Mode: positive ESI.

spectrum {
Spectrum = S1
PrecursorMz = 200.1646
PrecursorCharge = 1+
[200.1646,94] = C11H22NO2+ precursor
[183.1381,180] = C11H19O2+
[165.1277,417] = C11H17O+
[147.1173,371] = C11H15+
[123.1171,98] = C9H15+
[113.1395,68]
[99.0805,105] = C6H11O+
[95.0858,778] = C7H11+
[85.0650,411] = C5H9O+
[81.0700,1000] = C6H9+
[71.0494,134] = C4H7O+
[69.0702,99] = C5H9+
[67.0546,337] = C5H7+
[57.0701,63] = C4H9+
[55.0547,112] = C4H7+
}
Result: The ion is C11H22NO2+. (p = 0.98). Observed at 1177 s.

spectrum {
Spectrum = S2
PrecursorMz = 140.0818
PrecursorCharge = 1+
[140.0819,359] = C6H10N3O+ precursor
[122.0713,119] = C6H8N3+
[116.9719,586]
[99.0556,302] = C4H7N2O+
[98.0714,358] = C4H8N3+
[81.0450,42] = C4H5N2+
[58.0292,1000] = C2H4NO+
[57.9352,246]
[57.0451,50] = C2H5N2+
}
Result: The ion is C6H10N3O+. (p = 1.00). Observed at 1183 s.

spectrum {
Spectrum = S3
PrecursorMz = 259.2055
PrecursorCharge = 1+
[259.2060,1000] = C18H27O+ precursor
[241.1952,132] = C18H25+
[201.1633,171] = C15H21+
[199.1486,30] = C15H19+
[185.1327,42] = C14H17+
[175.1484,510] = C13H19+
[171.1168,92] = C13H15+
[169.0895,27]
[167.0731,196]
[166.7976,25]
[161.1326,170] = C12H17+
[159.1170,155] = C12H15+
[157.1019,40] = C12H13+
[147.1171,87] = C11H15+
[145.1014,125] = C11H13+
[135.0807,97] = C9H11O+
[133.1012,156] = C10H13+
[131.0861,33] = C10H11+
[123.1170,112] = C9H15+
[121.1010,40] = C9H13+
[119.0858,258] = C9H11+
[111.0802,53] = C7H11O+
[109.1016,49] = C8H13+
[109.0651,91] = C7H9O+
[107.0858,57] = C8H11+
[105.0701,169] = C8H9+
[95.0856,121] = C7H11+
[93.0700,81] = C7H9+
[91.0548,87] = C7H7+
[85.0650,103] = C5H9O+
[81.0701,53] = C6H9+
[79.0544,27] = C6H7+
[71.0494,117] = C4H7O+
[69.0701,152] = C5H9+
[67.0547,54] = C5H7+
[55.0547,36] = C4H7+
}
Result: The ion is C18H27O+. (p = 1.00). Observed at 1188 s.

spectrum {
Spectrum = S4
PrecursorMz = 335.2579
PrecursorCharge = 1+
[335.2585,1000] = C21H35O3+ precursor
[271.8792,18]
[261.2203,23]
[109.1014,28] = C8H13+
[107.0855,24] = C8H11+
[105.0704,23] = C8H9+
[95.0856,99] = C7H11+
[93.0701,91] = C7H9+
[91.0542,36] = C7H7+
[83.0855,24] = C6H11+
[81.0700,151] = C6H9+
[79.0544,99] = C6H7+
[69.0700,21] = C5H9+
[67.0545,176] = C5H7+
[57.0339,30] = C3H5O+
[55.0546,34] = C4H7+
}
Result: The ion is C21H35O3+. (p = 1.00). Observed at 1198 s.

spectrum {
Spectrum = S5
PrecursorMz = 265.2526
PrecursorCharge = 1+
[265.2529,1000] = C18H33O+ precursor
[261.2996,72]
[247.2417,127] = C18H31+
[111.1165,65] = C8H15+
[95.0861,95] = C7H11+
[83.0856,111] = C6H11+
[81.0701,116] = C6H9+
[69.0702,132] = C5H9+
[55.0547,81] = C4H7+
}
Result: The ion is C18H33O+. (p = 1.00). Observed at 1200 s.

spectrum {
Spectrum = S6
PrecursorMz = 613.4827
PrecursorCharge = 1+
[613.4838,1000] = C39H65O5+ precursor
[595.4738,42] = C39H63O4+
[585.0266,22]
[576.2814,21]
[335.2568,24]
[333.3477,19]
[290.7320,22]
[241.0759,19]
[188.9926,21]
[119.0849,30] = C9H11+
[105.0702,32] = C8H9+
[95.0857,40] = C7H11+
[93.0702,102] = C7H9+
[91.0546,27] = C7H7+
[81.0699,99] = C6H9+
[79.0544,104] = C6H7+
[67.0545,94] = C5H7+
}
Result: The ion is C39H65O5+. (p = 0.99). Observed at 1203 s.

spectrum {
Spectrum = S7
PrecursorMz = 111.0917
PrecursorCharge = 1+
[111.0919,1000] = C6H11N2+ precursor
[97.0098,108]
[96.0683,16]
[94.0653,43] = C6H8N+
[88.0045,193]
[84.0810,15] = C5H10N+
[78.9949,15]
[71.0733,13]
[70.0654,294] = C4H8N+
[70.0403,13]
[68.0497,62] = C4H6N+
[56.0500,13] = C3H6N+
}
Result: The ion is C6H11N2+. (p = 1.00). Observed at 1205 s.

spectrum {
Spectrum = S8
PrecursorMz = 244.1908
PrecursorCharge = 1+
[244.1912,537] = C13H26NO3+ precursor
[227.1635,373]
[226.1804,1000] = C13H24NO2+
[209.1539,914] = C13H21O2+
[198.1852,65] = C12H24NO+
[191.1432,216] = C13H19O+
[181.1586,340] = C12H21O+
[173.1326,324] = C13H17+
[167.1426,43]
[163.1480,468] = C12H19+
[149.1326,152] = C11H17+
[133.1013,303]
[131.0851,97] = C10H11+
[121.1011,175] = C9H13+
[111.0803,98] = C7H11O+
[107.0854,250] = C8H11+
[105.0700,58] = C8H9+
[97.1014,164] = C7H13+
[97.0648,64] = C6H9O+
[95.0856,477] = C7H11+
[93.0700,249] = C7H9+
[91.0543,160] = C7H7+
[83.0856,397] = C6H11+
[81.0700,598] = C6H9+
[79.0543,269] = C6H7+
[69.0701,486] = C5H9+
[67.0545,437] = C5H7+
[57.0703,59] = C4H9+
[55.0547,464] = C4H7+
}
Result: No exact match. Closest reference: Brassylic acid, O=C(O)CCCCCCCCCCCC(=O)O ([M+H]+ 245.1747), shifted by -0.9840 (+HN -O). (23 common, 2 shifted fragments) Ion C13H26NO3+, neutral C13H25NO3. Most simply O replaced by NH (such as acid to amide), position undetermined. The link is tentative. Observed at 1217 s.

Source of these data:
Species: Camellia sinensis
Acquired on: Thermo Q-Exactive Focus
Study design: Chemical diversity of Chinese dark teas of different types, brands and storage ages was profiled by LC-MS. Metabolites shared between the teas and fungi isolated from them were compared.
Treatment: Liubao tea
Factory: Guangxi Wuzhou Maosheng Tea Industry Co. Ltd
Material: dark tea leaves
Time: 6 years storage
Data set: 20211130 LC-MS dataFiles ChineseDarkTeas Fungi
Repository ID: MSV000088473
